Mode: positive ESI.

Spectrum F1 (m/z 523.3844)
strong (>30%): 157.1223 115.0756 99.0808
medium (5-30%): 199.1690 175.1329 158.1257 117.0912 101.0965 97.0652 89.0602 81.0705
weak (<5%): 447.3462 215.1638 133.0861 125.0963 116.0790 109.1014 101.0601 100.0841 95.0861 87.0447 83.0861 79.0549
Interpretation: Composition C27H55O9+; not identified further. This ion alone may not settle the call. (p = 0.97). Elutes at 5.1 min.
Peak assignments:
81.0705 = C6H9+
87.0447 = C4H7O2+
89.0602 = C4H9O2+
97.0652 = C6H9O+
99.0808 = C6H11O+
101.0601 = C5H9O2+
101.0965 = C6H13O+
115.0756 = C6H11O2+
117.0912 = C6H13O2+
157.1223 = C9H17O2+
175.1329 = C9H19O3+
199.1690 = C12H23O2+
215.1638 = C12H23O3+

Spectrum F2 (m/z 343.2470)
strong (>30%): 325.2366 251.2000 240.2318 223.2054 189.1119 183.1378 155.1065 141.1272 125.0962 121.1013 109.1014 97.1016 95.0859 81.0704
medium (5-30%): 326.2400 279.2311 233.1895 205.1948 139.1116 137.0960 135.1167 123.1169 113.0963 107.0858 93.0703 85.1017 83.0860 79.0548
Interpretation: Ion C19H35O5+, likely [M+H]+ of C19H34O5; structure open. (p = 0.78). Elutes at 5.0 min.
Peak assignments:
79.0548 = C6H7+
81.0704 = C6H9+
83.0860 = C6H11+
85.1017 = C6H13+
93.0703 = C7H9+
95.0859 = C7H11+
97.1016 = C7H13+
107.0858 = C8H11+
109.1014 = C8H13+
113.0963 = C7H13O+
121.1013 = C9H13+
123.1169 = C9H15+
125.0962 = C8H13O+
135.1167 = C10H15+
137.0960 = C9H13O+
139.1116 = C9H15O+
141.1272 = C9H17O+
155.1065 = C9H15O2+
183.1378 = C11H19O2+
189.1119 = C9H17O4+
205.1948 = C15H25+
223.2054 = C15H27O+
233.1895 = C16H25O+
251.2000 = C16H27O2+ loss of C3H8O3
279.2311 = C18H31O2+ loss of CH2O2 + H2O
325.2366 = C19H33O4+ loss of H2O

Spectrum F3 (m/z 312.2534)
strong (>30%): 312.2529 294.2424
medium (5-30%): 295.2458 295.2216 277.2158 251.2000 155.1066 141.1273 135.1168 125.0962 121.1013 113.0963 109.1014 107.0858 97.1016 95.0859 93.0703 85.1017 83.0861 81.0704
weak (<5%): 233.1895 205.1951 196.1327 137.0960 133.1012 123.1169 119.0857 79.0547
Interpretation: Composition C18H34NO3+; not identified further. (p = 1.00). Elutes at 4.7 min.
Peak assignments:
79.0547 = C6H7+
81.0704 = C6H9+
83.0861 = C6H11+
85.1017 = C6H13+
93.0703 = C7H9+
95.0859 = C7H11+
97.1016 = C7H13+
107.0858 = C8H11+
109.1014 = C8H13+
113.0963 = C7H13O+
119.0857 = C9H11+
121.1013 = C9H13+
123.1169 = C9H15+
125.0962 = C8H13O+
135.1168 = C10H15+
141.1273 = C9H17O+
155.1066 = C9H15O2+
233.1895 = C16H25O+ loss of C2H9NO2
251.2000 = C16H27O2+ loss of C2H7NO
277.2158 = C18H29O2+ loss of H2O + NH3
294.2424 = C18H32NO2+ loss of H2O
312.2529 = C18H34NO3+ (precursor)

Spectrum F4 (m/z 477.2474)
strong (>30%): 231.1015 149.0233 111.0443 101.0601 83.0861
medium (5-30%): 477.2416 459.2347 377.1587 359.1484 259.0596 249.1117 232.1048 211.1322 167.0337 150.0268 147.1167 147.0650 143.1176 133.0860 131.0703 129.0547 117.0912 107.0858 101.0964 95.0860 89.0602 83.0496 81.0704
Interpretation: Composition C26H37O8+; not identified further. This ion alone may not settle the call. (p = 0.91). Elutes at 5.0 min.
Peak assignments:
81.0704 = C6H9+
83.0496 = C5H7O+
83.0861 = C6H11+
89.0602 = C4H9O2+
95.0860 = C7H11+
101.0601 = C5H9O2+
101.0964 = C6H13O+
107.0858 = C8H11+
111.0443 = C6H7O2+
117.0912 = C6H13O2+
129.0547 = C6H9O3+
131.0703 = C6H11O3+
147.0650 = C6H11O4+
147.1167 = C11H15+
149.0233 = C8H5O3+
167.0337 = C8H7O4+
211.1322 = C12H19O3+
231.1015 = C14H15O3+
249.1117 = C14H17O4+
259.0596 = C14H11O5+
359.1484 = C20H23O6+
377.1587 = C20H25O7+

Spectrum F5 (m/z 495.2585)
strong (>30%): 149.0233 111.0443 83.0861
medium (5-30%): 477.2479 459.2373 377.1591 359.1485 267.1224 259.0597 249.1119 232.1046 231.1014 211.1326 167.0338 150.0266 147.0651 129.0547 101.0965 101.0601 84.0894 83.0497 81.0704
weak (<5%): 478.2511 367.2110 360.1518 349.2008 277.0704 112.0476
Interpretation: Composition C26H39O9+; not identified further. (p = 0.96). Elutes at 5.0 min.
Peak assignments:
81.0704 = C6H9+
83.0497 = C5H7O+
83.0861 = C6H11+
101.0601 = C5H9O2+
101.0965 = C6H13O+
111.0443 = C6H7O2+
129.0547 = C6H9O3+
147.0651 = C6H11O4+
149.0233 = C8H5O3+
167.0338 = C8H7O4+
211.1326 = C12H19O3+
231.1014 = C14H15O3+
249.1119 = C14H17O4+
259.0597 = C14H11O5+
267.1224 = C14H19O5+
349.2008 = C20H29O5+
377.1591 = C20H25O7+
459.2373 = C26H35O7+ loss of 2 H2O
477.2479 = C26H37O8+ loss of H2O

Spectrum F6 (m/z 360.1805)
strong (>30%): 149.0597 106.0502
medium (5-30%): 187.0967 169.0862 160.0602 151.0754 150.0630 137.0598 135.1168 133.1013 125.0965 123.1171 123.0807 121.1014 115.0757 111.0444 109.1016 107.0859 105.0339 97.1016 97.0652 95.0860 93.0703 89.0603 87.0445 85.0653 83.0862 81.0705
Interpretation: Composition C20H26NO5+; not identified further. (p = 0.94). Elutes at 5.1 min.
Peak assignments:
81.0705 = C6H9+
83.0862 = C6H11+
85.0653 = C5H9O+
87.0445 = C4H7O2+
93.0703 = C7H9+
95.0860 = C7H11+
97.0652 = C6H9O+
97.1016 = C7H13+
105.0339 = C7H5O+
107.0859 = C8H11+
109.1016 = C8H13+
111.0444 = C6H7O2+
115.0757 = C6H11O2+
121.1014 = C9H13+
123.0807 = C8H11O+
123.1171 = C9H15+
125.0965 = C8H13O+
135.1168 = C10H15+
137.0598 = C8H9O2+
149.0597 = C9H9O2+
151.0754 = C9H11O2+
160.0602 = C6H10NO4+
169.0862 = C9H13O3+
187.0967 = C9H15O4+

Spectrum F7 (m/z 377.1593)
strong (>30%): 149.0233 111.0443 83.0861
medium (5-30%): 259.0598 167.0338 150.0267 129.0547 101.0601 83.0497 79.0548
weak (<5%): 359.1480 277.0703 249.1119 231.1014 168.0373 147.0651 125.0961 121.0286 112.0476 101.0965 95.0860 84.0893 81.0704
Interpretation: Composition C20H25O7+; not identified further. This ion alone may not settle the call. (p = 0.97). Elutes at 4.4 min.
Peak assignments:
79.0548 = C6H7+
83.0497 = C5H7O+
83.0861 = C6H11+
101.0601 = C5H9O2+
111.0443 = C6H7O2+
129.0547 = C6H9O3+
149.0233 = C8H5O3+
167.0338 = C8H7O4+
259.0598 = C14H11O5+

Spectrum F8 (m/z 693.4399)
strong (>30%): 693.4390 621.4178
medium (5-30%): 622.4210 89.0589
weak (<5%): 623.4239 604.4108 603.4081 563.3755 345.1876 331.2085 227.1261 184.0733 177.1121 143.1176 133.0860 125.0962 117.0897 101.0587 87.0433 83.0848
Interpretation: Ion C33H66NaO13+, likely [M+Na]+ of C33H66O13; structure open. This ion alone may not settle the call. (p = 0.91). Elutes at 4.8 min.
Peak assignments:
87.0433 = C4H7O2+
89.0589 = C4H9O2+
621.4178 = C30H62NaO11+ loss of C3H4O2
693.4390 = C33H66NaO13+ (precursor)

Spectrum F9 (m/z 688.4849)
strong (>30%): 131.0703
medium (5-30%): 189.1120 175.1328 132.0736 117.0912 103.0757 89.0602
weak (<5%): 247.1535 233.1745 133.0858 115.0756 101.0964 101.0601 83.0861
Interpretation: Ion C33H70NO13+, likely [M+NH4]+ of C33H66O13; structure open. (p = 0.97). Elutes at 4.8 min.
Chance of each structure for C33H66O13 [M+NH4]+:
CC(O)COC(C)COC(C)COC(C)COC(C)COC(C)COC(C)COC(C)COC(C)COC(C)COC(C)C(=O)O (in silico): 0.12
CC(O)COC(C)COC(C)COC(C)COC(C)COC(C)COC(C)COC(C)COC(C)COC(C)COCCC(=O)O: 0.06
not listed: 0.82
Peak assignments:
89.0602 = C4H9O2+
103.0757 = C5H11O2+
117.0912 = C6H13O2+
131.0703 = C6H11O3+
175.1328 = C9H19O3+
189.1120 = C9H17O4+

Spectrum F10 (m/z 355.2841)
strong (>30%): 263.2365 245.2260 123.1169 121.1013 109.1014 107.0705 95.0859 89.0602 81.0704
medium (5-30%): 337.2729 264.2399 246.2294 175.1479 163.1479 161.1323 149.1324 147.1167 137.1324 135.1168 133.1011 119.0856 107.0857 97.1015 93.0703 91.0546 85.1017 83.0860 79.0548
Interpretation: Composition C21H39O4+; not identified further. (p = 1.00). Elutes at 5.2 min.
Peak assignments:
79.0548 = C6H7+
81.0704 = C6H9+
83.0860 = C6H11+
85.1017 = C6H13+
91.0546 = C7H7+
93.0703 = C7H9+
95.0859 = C7H11+
97.1015 = C7H13+
107.0705 = C4H11O3+
107.0857 = C8H11+
109.1014 = C8H13+
119.0856 = C9H11+
121.1013 = C9H13+
123.1169 = C9H15+
135.1168 = C10H15+
137.1324 = C10H17+
147.1167 = C11H15+
149.1324 = C11H17+
161.1323 = C12H17+
163.1479 = C12H19+
175.1479 = C13H19+
245.2260 = C18H29+
263.2365 = C18H31O+ loss of C3H8O3
337.2729 = C21H37O3+ loss of H2O

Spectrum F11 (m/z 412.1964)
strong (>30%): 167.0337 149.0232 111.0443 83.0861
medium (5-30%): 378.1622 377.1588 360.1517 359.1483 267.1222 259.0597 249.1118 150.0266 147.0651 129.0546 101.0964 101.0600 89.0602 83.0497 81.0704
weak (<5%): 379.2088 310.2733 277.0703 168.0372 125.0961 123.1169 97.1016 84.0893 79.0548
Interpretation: Ion C20H30NO8+, likely [M+NH4]+ of C20H26O8; structure open. (p = 0.93). Elutes at 4.4 min.
Peak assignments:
81.0704 = C6H9+
83.0497 = C5H7O+
83.0861 = C6H11+
89.0602 = C4H9O2+
101.0600 = C5H9O2+
101.0964 = C6H13O+
111.0443 = C6H7O2+
125.0961 = C8H13O+
129.0546 = C6H9O3+
147.0651 = C6H11O4+
149.0232 = C8H5O3+
167.0337 = C8H7O4+
249.1118 = C14H17O4+
267.1222 = C14H19O5+
359.1483 = C20H23O6+ loss of 2 H2O + NH3
377.1588 = C20H25O7+ loss of H2O + NH3

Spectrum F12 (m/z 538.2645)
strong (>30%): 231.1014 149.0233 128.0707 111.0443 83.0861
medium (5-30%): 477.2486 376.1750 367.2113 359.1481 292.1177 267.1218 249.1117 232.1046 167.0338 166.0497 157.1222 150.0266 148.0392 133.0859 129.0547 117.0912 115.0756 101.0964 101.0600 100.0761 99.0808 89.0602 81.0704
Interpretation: Precursor ion composition C27H40NO10+; no structure assigned. Elutes at 5.0 min.
Peak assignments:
81.0704 = C6H9+
83.0861 = C6H11+
89.0602 = C4H9O2+
99.0808 = C6H11O+
100.0761 = C5H10NO+
101.0600 = C5H9O2+
101.0964 = C6H13O+
111.0443 = C6H7O2+
115.0756 = C6H11O2+
117.0912 = C6H13O2+
128.0707 = C6H10NO2+
129.0547 = C6H9O3+
148.0392 = C8H6NO2+
149.0233 = C8H5O3+
157.1222 = C9H17O2+
166.0497 = C8H8NO3+
167.0338 = C8H7O4+
231.1014 = C14H15O3+
249.1117 = C14H17O4+
267.1218 = C14H19O5+
292.1177 = C15H18NO5+
359.1481 = C20H23O6+
367.2113 = C20H31O6+
376.1750 = C20H26NO6+
477.2486 = C26H37O8+ loss of CH3NO2

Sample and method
Listed for the study as a whole: Homo sapiens, environmental samples
MS platform: Orbitrap (Q-Exactive)
Preparation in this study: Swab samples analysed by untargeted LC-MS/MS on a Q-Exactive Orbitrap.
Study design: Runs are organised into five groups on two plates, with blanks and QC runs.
Sample metadata: material: swab
